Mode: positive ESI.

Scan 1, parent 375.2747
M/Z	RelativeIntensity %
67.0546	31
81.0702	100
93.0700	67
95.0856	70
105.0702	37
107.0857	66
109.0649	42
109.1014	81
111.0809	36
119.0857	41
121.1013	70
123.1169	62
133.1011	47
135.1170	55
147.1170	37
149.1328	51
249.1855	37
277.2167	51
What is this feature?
Best formula C20H38O6 as [M+H]+; not identified further. Retention 198 s.
Fragment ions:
277.2167 C18H29O2+ (C2H10O4 lost)
149.1328 C11H17+
147.1170 C11H15+
135.1170 C10H15+
133.1011 C10H13+
123.1169 C9H15+
121.1013 C9H13+
119.0857 C9H11+
111.0809 C7H11O+
109.1014 C8H13+
109.0649 C7H9O+
107.0857 C8H11+
105.0702 C8H9+
95.0856 C7H11+
93.0700 C7H9+
81.0702 C6H9+
67.0546 C5H7+

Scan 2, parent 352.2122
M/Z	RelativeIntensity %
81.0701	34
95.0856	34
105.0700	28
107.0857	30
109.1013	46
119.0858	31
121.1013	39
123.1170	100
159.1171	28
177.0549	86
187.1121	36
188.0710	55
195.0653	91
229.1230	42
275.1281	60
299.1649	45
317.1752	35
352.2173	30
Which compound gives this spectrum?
Composition C19H30NO5+; not identified further. Retention 198 s.
Fragment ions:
317.1752 C19H25O4+ (H2O + NH3 lost)
299.1649 C19H23O3+ (2 H2O + NH3 lost)
275.1281 C16H19O4+ (C3H11NO lost)
195.0653 C10H11O4+
188.0710 C11H10NO2+
187.1121 C13H15O+
177.0549 C10H9O3+
159.1171 C12H15+
123.1170 C9H15+
121.1013 C9H13+
119.0858 C9H11+
109.1013 C8H13+
107.0857 C8H11+
105.0700 C8H9+
95.0856 C7H11+
81.0701 C6H9+

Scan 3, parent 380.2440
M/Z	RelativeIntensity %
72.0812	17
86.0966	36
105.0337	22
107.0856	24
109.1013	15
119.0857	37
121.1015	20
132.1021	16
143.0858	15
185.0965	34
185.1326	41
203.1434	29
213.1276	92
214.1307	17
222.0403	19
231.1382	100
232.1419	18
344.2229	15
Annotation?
C21H34NO5+; most likely C21H33NO5 as [M+H]+. No structure assigned. Retention 204 s.
Fragment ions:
344.2229 C21H30NO3+ (2 H2O lost)
231.1382 C15H19O2+
203.1434 C14H19O+
185.1326 C14H17+
185.0965 C13H13O+
143.0858 C11H11+
132.1021 C6H14NO2+
121.1015 C9H13+
119.0857 C9H11+
109.1013 C8H13+
107.0856 C8H11+
105.0337 C7H5O+
86.0966 C5H12N+
72.0812 C4H10N+

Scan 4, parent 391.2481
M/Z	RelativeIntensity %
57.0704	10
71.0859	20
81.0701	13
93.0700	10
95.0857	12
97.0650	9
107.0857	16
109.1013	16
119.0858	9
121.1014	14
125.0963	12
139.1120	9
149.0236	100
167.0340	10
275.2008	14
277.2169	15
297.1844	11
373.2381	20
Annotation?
Composition C23H35O5+; not identified further. Retention 207 s.
Fragment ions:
373.2381 C23H33O4+ (H2O lost)
297.1844 C20H25O2+ (C3H10O3 lost)
277.2169 C18H29O2+
275.2008 C18H27O2+
167.0340 C8H7O4+
149.0236 C8H5O3+
139.1120 C9H15O+
125.0963 C8H13O+
121.1014 C9H13+
119.0858 C9H11+
109.1013 C8H13+
107.0857 C8H11+
97.0650 C6H9O+
95.0857 C7H11+
93.0700 C7H9+
81.0701 C6H9+
71.0859 C5H11+
57.0704 C4H9+

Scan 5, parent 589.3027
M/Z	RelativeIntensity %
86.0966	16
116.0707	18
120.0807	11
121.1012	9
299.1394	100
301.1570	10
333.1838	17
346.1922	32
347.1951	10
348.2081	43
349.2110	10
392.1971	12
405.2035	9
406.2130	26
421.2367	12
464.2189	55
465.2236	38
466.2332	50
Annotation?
C33H41N4O6+; most likely C33H40N4O6 as [M+H]+. No structure assigned. Class: Tetrapyrroles and derivatives. Retention 217 s.
Fragment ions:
466.2332 C26H32N3O5+
464.2189 C26H30N3O5+
421.2367 C25H31N3O3+•
406.2130 C24H28N3O3+
405.2035 C21H29N2O6+
392.1971 C23H26N3O3+
348.2081 C22H26N3O+
346.1922 C22H24N3O+
333.1838 C21H23N3O+•
299.1394 C17H19N2O3+
121.1012 C9H13+
120.0807 C8H10N+
116.0707 C5H10NO2+
86.0966 C5H12N+

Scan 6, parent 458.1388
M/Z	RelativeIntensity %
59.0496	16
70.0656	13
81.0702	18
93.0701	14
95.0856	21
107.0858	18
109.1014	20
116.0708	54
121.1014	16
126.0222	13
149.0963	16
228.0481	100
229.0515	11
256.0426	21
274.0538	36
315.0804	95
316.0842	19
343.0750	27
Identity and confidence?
Formula C22H23N3O6S ([M+H]+), rings plus double bonds: 13. No structure assigned. Retention 218 s.
Fragment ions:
343.0750 C17H15N2O4S+
315.0804 C16H15N2O3S+
274.0538 C14H12NO3S+
256.0426 C14H10NO2S+
228.0481 C13H10NOS+
149.0963 C10H13O+
126.0222 C2H8NO3S+
121.1014 C9H13+
116.0708 C5H10NO2+
109.1014 C8H13+
107.0858 C8H11+
95.0856 C7H11+
93.0701 C7H9+
81.0702 C6H9+
70.0656 C4H8N+
59.0496 C3H7O+

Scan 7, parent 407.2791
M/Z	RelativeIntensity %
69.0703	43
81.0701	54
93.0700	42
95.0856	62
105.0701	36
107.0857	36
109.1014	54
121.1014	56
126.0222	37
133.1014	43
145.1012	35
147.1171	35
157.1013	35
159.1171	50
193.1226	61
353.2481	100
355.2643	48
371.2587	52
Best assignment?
Tentative composition C24H39O5+. Retention 227 s.
Fragment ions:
371.2587 C24H35O3+ (2 H2O lost)
353.2481 C24H33O2+ (3 H2O lost)
193.1226 C12H17O2+
159.1171 C12H15+
157.1013 C12H13+
147.1171 C11H15+
145.1012 C11H13+
133.1014 C10H13+
121.1014 C9H13+
109.1014 C8H13+
107.0857 C8H11+
105.0701 C8H9+
95.0856 C7H11+
93.0700 C7H9+
81.0701 C6H9+
69.0703 C5H9+

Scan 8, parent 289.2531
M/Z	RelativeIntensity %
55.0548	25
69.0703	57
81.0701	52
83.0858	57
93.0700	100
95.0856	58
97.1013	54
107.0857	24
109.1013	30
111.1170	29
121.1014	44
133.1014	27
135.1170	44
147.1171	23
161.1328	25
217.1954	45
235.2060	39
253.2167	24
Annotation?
Composition C20H33O+; not identified further. Class: Prenol lipids. Retention 228 s.
Fragment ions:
235.2060 C16H27O+ (C4H6 lost)
217.1954 C16H25+ (C4H8O lost)
161.1328 C12H17+
147.1171 C11H15+
135.1170 C10H15+
133.1014 C10H13+
121.1014 C9H13+
111.1170 C8H15+
109.1013 C8H13+
107.0857 C8H11+
97.1013 C7H13+
95.0856 C7H11+
93.0700 C7H9+
83.0858 C6H11+
81.0701 C6H9+
69.0703 C5H9+
55.0548 C4H7+

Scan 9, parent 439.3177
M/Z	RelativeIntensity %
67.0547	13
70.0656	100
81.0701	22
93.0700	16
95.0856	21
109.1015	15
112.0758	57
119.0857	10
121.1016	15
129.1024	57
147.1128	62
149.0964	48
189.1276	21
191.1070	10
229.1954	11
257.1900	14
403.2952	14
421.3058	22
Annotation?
Level 4: C24H42N2O5 | [M+H]+. Retention 229 s.
Fragment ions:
421.3058 C24H41N2O4+ (H2O lost)
403.2952 C24H39N2O3+ (2 H2O lost)
229.1954 C17H25+
191.1070 C12H15O2+
189.1276 C13H17O+
149.0964 C10H13O+
147.1128 C6H15N2O2+
129.1024 C6H13N2O+
121.1016 C9H13+
119.0857 C9H11+
112.0758 C6H10NO+
109.1015 C8H13+
95.0856 C7H11+
93.0700 C7H9+
81.0701 C6H9+
70.0656 C4H8N+
67.0547 C5H7+

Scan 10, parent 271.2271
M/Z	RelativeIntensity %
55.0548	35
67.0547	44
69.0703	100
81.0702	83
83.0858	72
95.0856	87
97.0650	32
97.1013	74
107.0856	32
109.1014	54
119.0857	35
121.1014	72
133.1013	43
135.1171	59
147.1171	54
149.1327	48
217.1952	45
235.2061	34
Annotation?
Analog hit: Nephrosteranic acid | CCCCCCCCCCCC1OC(=O)C(C)C1C(=O)O | [M+H]+ | delta -27.9949 | -CO. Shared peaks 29, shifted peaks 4. That gives C16H30O3 ([M+H]+). The formula is firmer than the structure. Retention 230 s.
Fragment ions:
235.2061 C16H27O+ (2 H2O lost)
217.1952 C16H25+ (3 H2O lost)
149.1327 C11H17+
147.1171 C11H15+
135.1171 C10H15+
133.1013 C10H13+
121.1014 C9H13+
119.0857 C9H11+
109.1014 C8H13+
107.0856 C8H11+
97.1013 C7H13+
97.0650 C6H9O+
95.0856 C7H11+
83.0858 C6H11+
81.0702 C6H9+
69.0703 C5H9+
67.0547 C5H7+
55.0548 C4H7+

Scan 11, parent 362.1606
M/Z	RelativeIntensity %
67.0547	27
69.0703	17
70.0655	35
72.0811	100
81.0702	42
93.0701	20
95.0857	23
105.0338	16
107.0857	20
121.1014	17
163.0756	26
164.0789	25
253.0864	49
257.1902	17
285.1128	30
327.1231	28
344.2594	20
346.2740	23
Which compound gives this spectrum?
Composition C19H24NO6+; not identified further. Retention 234 s.
Fragment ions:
327.1231 C19H19O5+ (H2O + NH3 lost)
285.1128 C17H17O4+ (C2H7NO2 lost)
253.0864 C16H13O3+
163.0756 C10H11O2+
121.1014 C9H13+
107.0857 C8H11+
105.0338 C7H5O+
95.0857 C7H11+
93.0701 C7H9+
81.0702 C6H9+
69.0703 C5H9+
67.0547 C5H7+

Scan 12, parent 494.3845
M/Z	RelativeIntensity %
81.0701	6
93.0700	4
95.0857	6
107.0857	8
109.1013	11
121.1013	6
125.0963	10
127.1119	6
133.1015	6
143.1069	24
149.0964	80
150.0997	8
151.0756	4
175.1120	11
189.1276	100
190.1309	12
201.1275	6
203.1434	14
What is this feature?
C29H52NO5+; most likely C29H48O5 as [M+NH4]+. No structure assigned. Retention 254 s.
Fragment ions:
203.1434 C14H19O+
201.1275 C14H17O+
189.1276 C13H17O+
175.1120 C12H15O+
149.0964 C10H13O+
143.1069 C8H15O2+
133.1015 C10H13+
127.1119 C8H15O+
125.0963 C8H13O+
121.1013 C9H13+
109.1013 C8H13+
107.0857 C8H11+
95.0857 C7H11+
93.0700 C7H9+
81.0701 C6H9+

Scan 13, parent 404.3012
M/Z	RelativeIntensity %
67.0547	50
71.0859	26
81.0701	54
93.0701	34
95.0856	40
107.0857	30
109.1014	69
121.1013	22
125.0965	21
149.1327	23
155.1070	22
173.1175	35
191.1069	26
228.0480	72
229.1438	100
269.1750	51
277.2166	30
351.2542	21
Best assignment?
C21H42NO6+; most likely C21H38O6 as [M+NH4]+. No structure assigned. Retention 259 s.
Fragment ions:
351.2542 C21H35O4+ (2 H2O + NH3 lost)
277.2166 C18H29O2+
229.1438 C12H21O4+
191.1069 C12H15O2+
173.1175 C9H17O3+
155.1070 C9H15O2+
149.1327 C11H17+
125.0965 C8H13O+
121.1013 C9H13+
109.1014 C8H13+
107.0857 C8H11+
95.0856 C7H11+
93.0701 C7H9+
81.0701 C6H9+
71.0859 C5H11+
67.0547 C5H7+

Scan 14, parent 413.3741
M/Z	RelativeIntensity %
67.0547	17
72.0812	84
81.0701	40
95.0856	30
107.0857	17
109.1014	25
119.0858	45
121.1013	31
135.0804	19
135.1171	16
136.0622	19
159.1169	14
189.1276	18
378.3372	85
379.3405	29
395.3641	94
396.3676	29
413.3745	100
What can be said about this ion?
C24H49N2O3+; most likely C24H48N2O3 as [M+H]+. No structure assigned. Retention 268 s.
Fragment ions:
413.3745 precursor
395.3641 C24H47N2O2+ (H2O lost)
378.3372 C24H44NO2+ (H2O + NH3 lost)
189.1276 C13H17O+
159.1169 C12H15+
135.1171 C10H15+
135.0804 C9H11O+
121.1013 C9H13+
119.0858 C9H11+
109.1014 C8H13+
107.0857 C8H11+
95.0856 C7H11+
81.0701 C6H9+
72.0812 C4H10N+
67.0547 C5H7+

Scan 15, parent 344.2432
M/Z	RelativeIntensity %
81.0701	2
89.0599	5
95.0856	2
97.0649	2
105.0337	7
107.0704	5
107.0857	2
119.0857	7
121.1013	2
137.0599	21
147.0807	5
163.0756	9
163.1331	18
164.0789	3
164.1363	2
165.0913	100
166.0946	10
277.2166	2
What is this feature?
C18H34NO5+; most likely C18H30O5 as [M+NH4]+. No structure assigned. Retention 270 s.
Fragment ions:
165.0913 C10H13O2+
163.1331 C8H19O3+
163.0756 C10H11O2+
147.0807 C10H11O+
137.0599 C8H9O2+
119.0857 C9H11+
107.0704 C4H11O3+
105.0337 C7H5O+

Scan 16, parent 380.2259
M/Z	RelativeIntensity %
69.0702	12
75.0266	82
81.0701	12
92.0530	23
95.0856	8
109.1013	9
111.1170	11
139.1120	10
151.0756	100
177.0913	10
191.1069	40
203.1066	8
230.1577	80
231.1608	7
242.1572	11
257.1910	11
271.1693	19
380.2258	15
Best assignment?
C21H34NO3S+; most likely C21H33NO3S as [M+H]+. No structure assigned. Class: Benzopyrans. Retention 273 s.
Chance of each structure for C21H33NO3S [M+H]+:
CSCCNC(=O)C(C)CCCC1(C)CCc2cc(O)c(C)c(C)c2O1 (in silico): 0.21
not listed: 0.79
Fragment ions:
380.2258 precursor
271.1693 C18H23O2+
257.1910 C18H25O+
242.1572 C13H24NOS+
230.1577 C12H24NOS+
203.1066 C13H15O2+
191.1069 C12H15O2+
177.0913 C11H13O2+
151.0756 C9H11O2+
139.1120 C9H15O+
111.1170 C8H15+
109.1013 C8H13+
95.0856 C7H11+
92.0530 C3H10NS+
81.0701 C6H9+
75.0266 C3H7S+
69.0702 C5H9+

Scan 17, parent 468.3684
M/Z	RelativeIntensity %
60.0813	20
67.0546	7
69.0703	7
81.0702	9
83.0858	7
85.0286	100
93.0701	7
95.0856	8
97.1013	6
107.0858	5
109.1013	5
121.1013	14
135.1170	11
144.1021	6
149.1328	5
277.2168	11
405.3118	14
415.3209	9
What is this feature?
[M+H]+ of CAR 20:2;O, C27H49NO5 (rule-based lipid annotation). Retention 282 s.
Fragment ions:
415.3209 C27H43O3+ (2 H2O + NH3 lost)
277.2168 C18H29O2+
149.1328 C11H17+
144.1021 C7H14NO2+
135.1170 C10H15+
121.1013 C9H13+
109.1013 C8H13+
107.0858 C8H11+
97.1013 C7H13+
95.0856 C7H11+
93.0701 C7H9+
85.0286 C4H5O2+
83.0858 C6H11+
81.0702 C6H9+
69.0703 C5H9+
67.0546 C5H7+
60.0813 C3H10N+

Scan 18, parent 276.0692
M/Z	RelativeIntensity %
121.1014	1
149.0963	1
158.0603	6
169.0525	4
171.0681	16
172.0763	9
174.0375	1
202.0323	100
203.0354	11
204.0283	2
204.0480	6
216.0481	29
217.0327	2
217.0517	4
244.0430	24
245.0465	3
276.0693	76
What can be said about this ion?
Composition C14H14NO3S+; not identified further. Retention 291 s.
Fragment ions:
276.0693 precursor
244.0430 C13H10NO2S+ (CH4O lost)
216.0481 C12H10NOS+ (C2H4O2 lost)
204.0480 C11H10NOS+ (C3H4O2 lost)
202.0323 C11H8NOS+ (C3H6O2 lost)
172.0763 C11H10NO+
171.0681 C11H9NO+•
158.0603 C10H8NO+

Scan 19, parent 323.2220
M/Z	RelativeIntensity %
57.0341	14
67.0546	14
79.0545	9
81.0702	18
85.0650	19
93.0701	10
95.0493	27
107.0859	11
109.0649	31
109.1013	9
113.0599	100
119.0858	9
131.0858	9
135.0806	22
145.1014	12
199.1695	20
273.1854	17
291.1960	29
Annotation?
Composition C19H31O4+; not identified further. Retention 297 s.
Fragment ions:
291.1960 C18H27O3+ (CH4O lost)
273.1854 C18H25O2+ (CH6O2 lost)
199.1695 C12H23O2+
145.1014 C11H13+
135.0806 C9H11O+
131.0858 C10H11+
119.0858 C9H11+
113.0599 C6H9O2+
109.1013 C8H13+
109.0649 C7H9O+
107.0859 C8H11+
95.0493 C6H7O+
93.0701 C7H9+
85.0650 C5H9O+
81.0702 C6H9+
79.0545 C6H7+
67.0546 C5H7+
57.0341 C3H5O+

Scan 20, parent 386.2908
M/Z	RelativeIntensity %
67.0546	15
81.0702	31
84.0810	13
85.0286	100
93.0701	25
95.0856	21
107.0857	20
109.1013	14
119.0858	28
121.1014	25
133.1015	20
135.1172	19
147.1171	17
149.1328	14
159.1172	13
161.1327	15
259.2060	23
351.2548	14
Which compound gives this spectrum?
acylcarnitine; CAR 14:1;O; C21H39NO5; [M+H]+. Retention 298 s.
Fragment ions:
259.2060 C18H27O+
161.1327 C12H17+
159.1172 C12H15+
149.1328 C11H17+
147.1171 C11H15+
135.1172 C10H15+
133.1015 C10H13+
121.1014 C9H13+
119.0858 C9H11+
109.1013 C8H13+
107.0857 C8H11+
95.0856 C7H11+
93.0701 C7H9+
85.0286 C4H5O2+
84.0810 C5H10N+
81.0702 C6H9+
67.0546 C5H7+

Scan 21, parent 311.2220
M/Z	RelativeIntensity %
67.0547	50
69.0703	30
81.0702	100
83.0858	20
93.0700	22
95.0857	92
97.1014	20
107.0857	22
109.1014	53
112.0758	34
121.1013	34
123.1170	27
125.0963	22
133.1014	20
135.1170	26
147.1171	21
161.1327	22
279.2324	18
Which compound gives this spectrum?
Composition C18H31O4+; not identified further. Retention 308 s.
Fragment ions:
161.1327 C12H17+
147.1171 C11H15+
135.1170 C10H15+
133.1014 C10H13+
125.0963 C8H13O+
123.1170 C9H15+
121.1013 C9H13+
109.1014 C8H13+
107.0857 C8H11+
97.1014 C7H13+
95.0857 C7H11+
93.0700 C7H9+
83.0858 C6H11+
81.0702 C6H9+
69.0703 C5H9+
67.0547 C5H7+

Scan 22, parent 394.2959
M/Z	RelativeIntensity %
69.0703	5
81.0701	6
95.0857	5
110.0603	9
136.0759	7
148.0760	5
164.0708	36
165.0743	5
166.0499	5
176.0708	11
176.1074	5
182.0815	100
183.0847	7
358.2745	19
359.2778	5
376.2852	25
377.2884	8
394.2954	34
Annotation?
Composition C23H40NO4+; not identified further. Retention 325 s.
Fragment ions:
394.2954 precursor
376.2852 C23H38NO3+ (H2O lost)
358.2745 C23H36NO2+ (2 H2O lost)
182.0815 C9H12NO3+
176.1074 C11H14NO+
176.0708 C10H10NO2+
166.0499 C8H8NO3+
164.0708 C9H10NO2+
148.0760 C9H10NO+
136.0759 C8H10NO+
110.0603 C6H8NO+
95.0857 C7H11+
81.0701 C6H9+
69.0703 C5H9+

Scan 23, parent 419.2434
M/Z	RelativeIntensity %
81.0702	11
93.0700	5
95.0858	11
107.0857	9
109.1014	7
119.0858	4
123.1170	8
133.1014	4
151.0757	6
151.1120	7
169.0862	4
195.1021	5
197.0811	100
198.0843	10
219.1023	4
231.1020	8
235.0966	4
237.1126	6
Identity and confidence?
Composition C24H35O6+; not identified further. Class: Prenol lipids. Retention 332 s.
Fragment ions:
237.1126 C13H17O4+
235.0966 C13H15O4+
231.1020 C14H15O3+
197.0811 C10H13O4+
195.1021 C11H15O3+
151.1120 C10H15O+
151.0757 C9H11O2+
133.1014 C10H13+
123.1170 C9H15+
109.1014 C8H13+
107.0857 C8H11+
95.0858 C7H11+
93.0700 C7H9+
81.0702 C6H9+

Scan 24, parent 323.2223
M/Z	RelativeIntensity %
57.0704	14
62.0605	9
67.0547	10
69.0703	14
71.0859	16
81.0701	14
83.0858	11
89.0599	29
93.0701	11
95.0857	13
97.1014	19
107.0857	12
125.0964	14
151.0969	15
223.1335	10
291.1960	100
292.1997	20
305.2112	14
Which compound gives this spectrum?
Composition C19H31O4+; not identified further. Retention 335 s.
Fragment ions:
305.2112 C19H29O3+ (H2O lost)
291.1960 C18H27O3+ (CH4O lost)
223.1335 C13H19O3+
151.0969 C6H15O4+
125.0964 C8H13O+
107.0857 C8H11+
97.1014 C7H13+
95.0857 C7H11+
93.0701 C7H9+
83.0858 C6H11+
81.0701 C6H9+
71.0859 C5H11+
69.0703 C5H9+
67.0547 C5H7+
57.0704 C4H9+

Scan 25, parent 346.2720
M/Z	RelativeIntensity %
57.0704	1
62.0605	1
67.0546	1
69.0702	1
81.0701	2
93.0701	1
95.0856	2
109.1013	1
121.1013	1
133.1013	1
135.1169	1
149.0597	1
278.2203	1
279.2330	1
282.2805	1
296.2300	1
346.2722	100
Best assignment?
Composition C20H37NNaO2+; not identified further. This ion alone may not settle the call. Retention 346 s.
Fragment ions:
346.2722 precursor
282.2805 C18H36NO+ (C2HNaO lost)
279.2330 C18H31O2+ (C2H6NNa lost)
135.1169 C10H15+
133.1013 C10H13+
121.1013 C9H13+
109.1013 C8H13+
95.0856 C7H11+
93.0701 C7H9+
81.0701 C6H9+
69.0702 C5H9+
67.0546 C5H7+
62.0605 C2H8NO+
57.0704 C4H9+

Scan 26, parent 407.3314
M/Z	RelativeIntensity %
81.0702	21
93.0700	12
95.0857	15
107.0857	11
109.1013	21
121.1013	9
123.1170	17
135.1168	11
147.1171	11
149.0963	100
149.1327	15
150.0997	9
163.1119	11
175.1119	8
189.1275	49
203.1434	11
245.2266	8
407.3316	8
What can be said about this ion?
Tentative composition C29H43O+. This ion alone may not settle the call. Retention 352 s.
Fragment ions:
407.3316 precursor
245.2266 C18H29+
203.1434 C14H19O+
189.1275 C13H17O+
175.1119 C12H15O+
163.1119 C11H15O+
149.1327 C11H17+
149.0963 C10H13O+
147.1171 C11H15+
135.1168 C10H15+
123.1170 C9H15+
121.1013 C9H13+
109.1013 C8H13+
107.0857 C8H11+
95.0857 C7H11+
93.0700 C7H9+
81.0702 C6H9+

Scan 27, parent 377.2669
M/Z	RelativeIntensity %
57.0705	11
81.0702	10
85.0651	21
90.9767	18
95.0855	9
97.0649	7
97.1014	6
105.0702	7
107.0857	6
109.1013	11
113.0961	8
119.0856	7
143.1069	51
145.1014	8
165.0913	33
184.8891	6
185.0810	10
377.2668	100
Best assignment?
Composition C21H38NaO4+; not identified further. This ion alone may not settle the call. Retention 364 s.
Fragment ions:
377.2668 precursor
185.0810 C9H13O4+
165.0913 C10H13O2+
145.1014 C11H13+
143.1069 C8H15O2+
119.0856 C9H11+
113.0961 C7H13O+
109.1013 C8H13+
107.0857 C8H11+
105.0702 C8H9+
97.1014 C7H13+
97.0649 C6H9O+
95.0855 C7H11+
85.0651 C5H9O+
81.0702 C6H9+
57.0705 C4H9+

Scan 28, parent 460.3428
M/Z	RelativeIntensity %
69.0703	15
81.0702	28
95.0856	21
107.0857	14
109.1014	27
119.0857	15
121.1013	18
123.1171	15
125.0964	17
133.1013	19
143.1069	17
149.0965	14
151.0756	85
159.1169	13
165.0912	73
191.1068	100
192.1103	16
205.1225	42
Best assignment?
Composition C28H46NO4+; not identified further. Class: Prenol lipids. Retention 365 s.
Fragment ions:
205.1225 C13H17O2+
191.1068 C12H15O2+
165.0912 C10H13O2+
159.1169 C12H15+
151.0756 C9H11O2+
149.0965 C10H13O+
143.1069 C8H15O2+
133.1013 C10H13+
125.0964 C8H13O+
123.1171 C9H15+
121.1013 C9H13+
119.0857 C9H11+
109.1014 C8H13+
107.0857 C8H11+
95.0856 C7H11+
81.0702 C6H9+
69.0703 C5H9+

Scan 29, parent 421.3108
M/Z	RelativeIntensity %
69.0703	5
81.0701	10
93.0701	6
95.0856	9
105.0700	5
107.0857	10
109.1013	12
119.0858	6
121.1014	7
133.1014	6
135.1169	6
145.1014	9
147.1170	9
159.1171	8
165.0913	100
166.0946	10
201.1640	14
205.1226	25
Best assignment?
Composition C29H41O2+; not identified further. Retention 366 s.
Chance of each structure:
CC(C)=CCCC(C)=CC=CC(C)=CC=CC1(C)CCc2c(C)c(O)c(C)c(C)c2O1 as [M+H]+: 0.19
COc1cc(C)c(OC)c(CC=C(C)CC(O)C=C(C)CCC=C(C)C(O)CC=C(C)C)c1 as [M+H-2H2O]+ (in silico): 0.08
not listed: 0.73
Fragment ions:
205.1226 C13H17O2+
201.1640 C15H21+
165.0913 C10H13O2+
159.1171 C12H15+
147.1170 C11H15+
145.1014 C11H13+
135.1169 C10H15+
133.1014 C10H13+
121.1014 C9H13+
119.0858 C9H11+
109.1013 C8H13+
107.0857 C8H11+
105.0700 C8H9+
95.0856 C7H11+
93.0701 C7H9+
81.0701 C6H9+
69.0703 C5H9+

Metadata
Organism or sample type: Mus musculus
Acquired on: Q Exactive
This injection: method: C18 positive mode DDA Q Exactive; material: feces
Dataset: Maternal Infant Mouse Antibiotics
Keywords: antibiotics, milk
Repository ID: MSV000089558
